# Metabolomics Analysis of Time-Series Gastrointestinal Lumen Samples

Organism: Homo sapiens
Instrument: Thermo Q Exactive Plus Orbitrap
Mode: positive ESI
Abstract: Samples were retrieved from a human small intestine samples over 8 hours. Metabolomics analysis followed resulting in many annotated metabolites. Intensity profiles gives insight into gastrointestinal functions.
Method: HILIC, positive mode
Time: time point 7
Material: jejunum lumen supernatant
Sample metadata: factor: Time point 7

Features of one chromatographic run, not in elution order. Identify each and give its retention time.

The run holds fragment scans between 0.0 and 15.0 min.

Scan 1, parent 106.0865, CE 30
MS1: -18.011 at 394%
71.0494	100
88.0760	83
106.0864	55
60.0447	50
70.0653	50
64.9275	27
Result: Ion C4H12NO2+, likely [M+H]+ of C4H11NO2; structure open. (p = 1.00). Retention time: 7.6 min.
Possible structures for C4H11NO2 [M+H]+ (probability): 2-aminobutane-1,4-diol, NC(CO)CCO, p=0.21; not listed, p=0.79

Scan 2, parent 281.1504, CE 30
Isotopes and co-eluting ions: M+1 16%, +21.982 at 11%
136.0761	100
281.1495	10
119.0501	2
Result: [M+H]+ of C14H20N2O4: Tyrosyl-Valine, CC(C)C(NC(=O)C(N)Cc1ccc(O)cc1)C(=O)O, or an isomer much like it. Likely class: Carboxylic acids and derivatives. (p = 0.97). Retention time: 7.4 min.
Possible structures for C14H20N2O4 [M+H]+ (probability): Tyrosyl-Valine, CC(C)C(NC(=O)C(N)Cc1ccc(O)cc1)C(=O)O, p=0.97; not listed, p=0.03

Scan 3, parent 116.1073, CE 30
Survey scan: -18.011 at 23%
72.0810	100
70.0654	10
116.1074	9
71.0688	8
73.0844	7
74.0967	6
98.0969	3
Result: Assigned ions: 74.0967 C4H12N+, 72.0810 C4H10N+, 70.0654 C4H8N+. Composition C6H14NO+; not identified further. (p = 1.00). Retention time: 7.3 min.

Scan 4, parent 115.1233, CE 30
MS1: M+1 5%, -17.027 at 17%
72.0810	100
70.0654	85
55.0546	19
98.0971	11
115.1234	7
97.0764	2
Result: Peaks explained: 72.0810 C4H10N+, 70.0654 C4H8N+. Ion C6H15N2+, likely [M+H]+ of C6H14N2; structure open. (p = 0.93). Retention time: 7.3 min.

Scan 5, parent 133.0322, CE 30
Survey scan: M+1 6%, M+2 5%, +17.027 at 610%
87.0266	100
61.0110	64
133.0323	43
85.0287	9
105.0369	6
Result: Peaks explained: 105.0369 C4H9OS+, 87.0266 C4H7S+, 85.0287 C4H5O2+, 61.0110 C2H5S+. Ion C5H9O2S+, likely [M+H]+ of C5H8O2S; structure open. (p = 0.92). Retention time: 7.5 min.
Possible structures for C5H8O2S [M+H]+ (probability): 3-methylsulfanyloxolan-2-one, CSC1CCOC1=O, p=0.42; not listed, p=0.58

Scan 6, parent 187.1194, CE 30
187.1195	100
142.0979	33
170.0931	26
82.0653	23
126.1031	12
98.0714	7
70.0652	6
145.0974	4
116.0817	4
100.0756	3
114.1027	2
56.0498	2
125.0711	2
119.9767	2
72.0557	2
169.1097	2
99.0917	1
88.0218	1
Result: Fragments: 170.0931 C7H12N3O2+, 142.0979 C6H12N3O+, 126.1031 C6H12N3+, 82.0653 C5H8N+. Composition C7H15N4O2+; not identified further. Likely class: Carboxylic acids and derivatives. (p = 0.97). Retention time: 7.8 min.
Possible structures for C7H14N4O2 [M+H]+ (probability): NC1=NCCC(CC(N)C(=O)O)N1, p=0.06; 1-[2-[(2S,4R)-4-amino-5-oxooxolan-2-yl]ethyl]guanidine, N=C(N)NCCC1CC(N)C(=O)O1, p=0.04; not listed, p=0.90

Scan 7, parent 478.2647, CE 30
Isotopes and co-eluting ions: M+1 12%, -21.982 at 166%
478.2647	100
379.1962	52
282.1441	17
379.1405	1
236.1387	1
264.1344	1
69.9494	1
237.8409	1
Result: Ion C21H37N5NaO6+, likely [M+Na]+ of C21H37N5O6; structure open. (p = 0.97). Retention time: 7.4 min.

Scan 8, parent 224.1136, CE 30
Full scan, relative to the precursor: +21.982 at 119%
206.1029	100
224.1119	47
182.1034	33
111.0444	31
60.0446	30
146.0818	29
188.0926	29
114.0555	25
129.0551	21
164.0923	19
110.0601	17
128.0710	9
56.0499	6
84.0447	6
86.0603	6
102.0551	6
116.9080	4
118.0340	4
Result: Fragment formulas: 206.1029 C8H16NO5+, 182.1034 C6H16NO5+, 111.0444 C6H7O2+. Ion C8H18NO6+, likely [M+H]+ of C8H17NO6; structure open. (p = 0.99). Retention time: 7.4 min.
Possible structures for C8H17NO6 [M+H]+ (probability): N-(1,3,4,5,6-pentahydroxyhexan-2-yl)acetamide, CC(=O)NC(CO)C(O)C(O)C(O)CO, p=0.45; N-[(2S,3R,4R,5R)-2,3,4,5,6-pentahydroxyhexyl]acetamide, CC(=O)NCC(O)C(O)C(O)C(O)CO, p=0.10; CC(=O)NC(CO)C(O)C(CO)OCO, p=0.04; not listed, p=0.41

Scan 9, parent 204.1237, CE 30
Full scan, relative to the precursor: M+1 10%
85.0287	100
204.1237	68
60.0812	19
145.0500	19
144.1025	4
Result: Fragment formulas: 145.0500 C6H9O4+, 85.0287 C4H5O2+, 60.0812 C3H10N+. Composition C9H18NO4+; not identified further. (p = 1.00). Retention time: 7.3 min.

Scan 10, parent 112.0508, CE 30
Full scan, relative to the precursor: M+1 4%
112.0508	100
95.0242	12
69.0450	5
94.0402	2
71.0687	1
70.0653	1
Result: Main product ions: 95.0242 C4H3N2O+, 94.0402 C4H4N3+, 69.0450 C3H5N2+. Composition C4H6N3O+; not identified further. (p = 1.00). Retention time: 7.0 min.

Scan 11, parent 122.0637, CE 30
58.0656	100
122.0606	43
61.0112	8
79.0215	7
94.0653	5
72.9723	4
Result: Peaks explained: 79.0215 C2H7OS+, 61.0112 C2H5S+, 58.0656 C3H8N+. Ion C4H12NOS+, likely [M+H]+ of C4H11NOS; structure open. (p = 0.99). Retention time: 7.2 min.

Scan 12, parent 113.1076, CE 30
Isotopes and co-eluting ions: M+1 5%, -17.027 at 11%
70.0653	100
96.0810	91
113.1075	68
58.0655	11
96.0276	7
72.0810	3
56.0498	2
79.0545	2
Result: Peaks explained: 96.0810 C6H10N+, 70.0653 C4H8N+, 58.0655 C3H8N+. Composition C6H13N2+; not identified further. (p = 1.00). Retention time: 7.0 min.

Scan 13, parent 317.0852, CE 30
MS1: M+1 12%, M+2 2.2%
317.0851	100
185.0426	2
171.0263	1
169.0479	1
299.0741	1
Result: Fragments: 299.0741 C11H16NaO8+, 185.0426 C6H10NaO5+, 171.0263 C5H8NaO5+, 169.0479 C6H10NaO4+. Ion C11H18NaO9+, likely [M+Na]+ of C11H18O9; structure open. (p = 0.96). Retention time: 7.6 min.

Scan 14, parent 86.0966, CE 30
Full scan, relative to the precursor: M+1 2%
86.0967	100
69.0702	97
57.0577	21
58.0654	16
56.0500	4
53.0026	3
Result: Composition C5H12N+; not identified further. (p = 1.00). Retention time: 7.3 min.

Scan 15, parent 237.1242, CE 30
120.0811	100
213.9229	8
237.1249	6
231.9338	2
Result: Ion C12H17N2O3+, likely [M+H]+ of C12H16N2O3; structure open. Likely class: Carboxylic acids and derivatives. (p = 0.97). Retention time: 7.4 min.

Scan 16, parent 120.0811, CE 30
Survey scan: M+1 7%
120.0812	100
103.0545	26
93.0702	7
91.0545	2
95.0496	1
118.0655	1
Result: Fragments: 103.0545 C8H7+, 93.0702 C7H9+, 91.0545 C7H7+. Composition C8H10N+; not identified further. (p = 1.00). Retention time: 7.0 min.

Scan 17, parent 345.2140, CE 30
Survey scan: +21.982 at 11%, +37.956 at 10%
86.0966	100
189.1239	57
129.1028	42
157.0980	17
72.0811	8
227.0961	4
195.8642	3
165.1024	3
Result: Assigned ions: 189.1239 C8H17N2O3+, 129.1028 C6H13N2O+, 86.0966 C5H12N+. Ion C15H29N4O5+, likely [M+H]+ of C15H28N4O5; structure open. (p = 0.93). Retention time: 7.3 min.

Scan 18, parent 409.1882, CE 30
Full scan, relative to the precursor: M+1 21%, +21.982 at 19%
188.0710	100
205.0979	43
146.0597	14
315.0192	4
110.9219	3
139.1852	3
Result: Fragments: 205.0979 C11H13N2O2+, 188.0710 C11H10NO2+, 146.0597 C9H8NO+. Composition C22H25N4O4+; not identified further. (p = 0.99). Retention time: 7.0 min.
Possible structures for C11H12N2O2 [2M+H]+ (probability): Tryptophan, NC(Cc1c[nH]c2ccccc12)C(=O)O, p=0.30; not listed, p=0.70

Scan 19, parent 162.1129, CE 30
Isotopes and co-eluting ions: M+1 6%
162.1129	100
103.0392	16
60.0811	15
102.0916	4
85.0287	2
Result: Fragments: 103.0392 C4H7O3+, 60.0811 C3H10N+. Composition C7H16NO3+; not identified further. (p = 1.00). Retention time: 7.9 min.

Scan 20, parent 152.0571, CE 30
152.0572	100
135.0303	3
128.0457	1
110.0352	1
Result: Main product ions: 135.0303 C5H3N4O+, 110.0352 C4H4N3O+. Composition C5H6N5O+; not identified further. (p = 1.00). Retention time: 7.3 min.

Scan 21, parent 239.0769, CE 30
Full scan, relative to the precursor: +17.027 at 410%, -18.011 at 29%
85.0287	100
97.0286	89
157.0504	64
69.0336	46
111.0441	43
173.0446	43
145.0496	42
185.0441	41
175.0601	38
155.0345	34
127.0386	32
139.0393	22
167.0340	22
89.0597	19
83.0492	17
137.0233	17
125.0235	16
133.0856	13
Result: Main product ions: 173.0446 C7H9O5+, 157.0504 C7H9O4+, 111.0441 C6H7O2+, 97.0286 C5H5O2+, 85.0287 C4H5O2+, 69.0336 C4H5O+. Ion C8H15O8+, likely [M+H]+ of C8H14O8; structure open. (p = 0.96). Retention time: 6.9 min.
Possible structures for C8H14O8 [M+H]+ (probability): 3-Deoxy-manno-oct-2-ulosonic acid, O=C(O)C1(O)CC(O)C(O)C(C(O)CO)O1, p=0.09; O=C(O)C(=O)CC(O)C(O)C(O)C(O)CO, p=0.04; O=C(O)C(O)C1OC(CO)C(O)C(O)C1O, p=0.03; not listed, p=0.84

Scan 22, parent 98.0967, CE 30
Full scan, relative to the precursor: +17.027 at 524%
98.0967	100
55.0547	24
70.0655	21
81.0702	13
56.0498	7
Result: Peaks explained: 70.0655 C4H8N+, 55.0547 C4H7+. Composition C6H12N+; not identified further. (p = 1.00). Retention time: 7.5 min.

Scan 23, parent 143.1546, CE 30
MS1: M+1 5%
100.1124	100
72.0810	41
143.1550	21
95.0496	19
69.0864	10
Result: Peaks explained: 100.1124 C6H14N+, 72.0810 C4H10N+. Composition C8H19N2+; not identified further. (p = 0.99). Retention time: 7.6 min.

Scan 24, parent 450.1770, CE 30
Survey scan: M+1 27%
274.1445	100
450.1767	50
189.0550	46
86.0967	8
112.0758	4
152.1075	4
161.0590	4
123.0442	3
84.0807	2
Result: Composition C22H28NO9+; not identified further. (p = 0.98). Retention time: 6.9 min.

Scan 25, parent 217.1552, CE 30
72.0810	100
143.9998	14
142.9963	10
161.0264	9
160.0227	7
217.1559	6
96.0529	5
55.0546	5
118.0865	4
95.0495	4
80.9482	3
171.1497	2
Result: Main product ions: 72.0810 C4H10N+, 55.0546 C4H7+. Ion C10H21N2O3+, likely [M+H]+ of C10H20N2O3; structure open. Likely class: Carboxylic acids and derivatives. (p = 1.00). Retention time: 7.5 min.
Possible structures for C10H20N2O3 [M+H]+ (probability): Valylvaline, CC(C)C(N)C(=O)NC(C(=O)O)C(C)C, p=0.15; not listed, p=0.85

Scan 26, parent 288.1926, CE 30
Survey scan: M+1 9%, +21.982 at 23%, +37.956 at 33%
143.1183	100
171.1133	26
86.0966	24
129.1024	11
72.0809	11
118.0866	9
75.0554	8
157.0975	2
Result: Fragments: 171.1133 C8H15N2O2+, 143.1183 C7H15N2O+, 129.1024 C6H13N2O+, 118.0866 C5H12NO2+, 86.0966 C5H12N+, 72.0809 C4H10N+. Ion C13H26N3O4+, likely [M+H]+ of C13H25N3O4; structure open. (p = 1.00). Retention time: 7.2 min.
Possible structures for C13H25N3O4 [M+H]+ (probability): Gly-Ile-Val, CCC(C)C(NC(=O)CN)C(=O)NC(C(=O)O)C(C)C, p=0.23; Gly-Leu-Val, CC(C)CC(NC(=O)CN)C(=O)NC(C(=O)O)C(C)C, p=0.07; not listed, p=0.70

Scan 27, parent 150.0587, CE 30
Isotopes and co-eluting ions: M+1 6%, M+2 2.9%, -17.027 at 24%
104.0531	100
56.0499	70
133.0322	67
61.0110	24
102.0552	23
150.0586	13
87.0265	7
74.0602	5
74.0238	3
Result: The precursor loses CH2O2 (formic acid (or H2O + CO)) to 104.0531. Methionine, C5H11NO2S, [M+H]+, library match (level 2). SMILES CSCCC(N)C(=O)O. Retention time: 7.5 min.

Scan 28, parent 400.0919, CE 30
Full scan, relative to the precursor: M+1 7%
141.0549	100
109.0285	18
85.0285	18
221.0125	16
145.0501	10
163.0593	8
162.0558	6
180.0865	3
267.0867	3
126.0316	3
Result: Fragment formulas: 221.0125 C7H9O6S+, 162.0558 C9H8NO2+, 145.0501 C6H9O4+, 141.0549 C7H9O3+, 109.0285 C6H5O2+, 85.0285 C4H5O2+. Ion C13H22NO11S+, likely [M+NH4]+ of C13H18O11S; structure open. (p = 0.97). Retention time: 6.9 min.
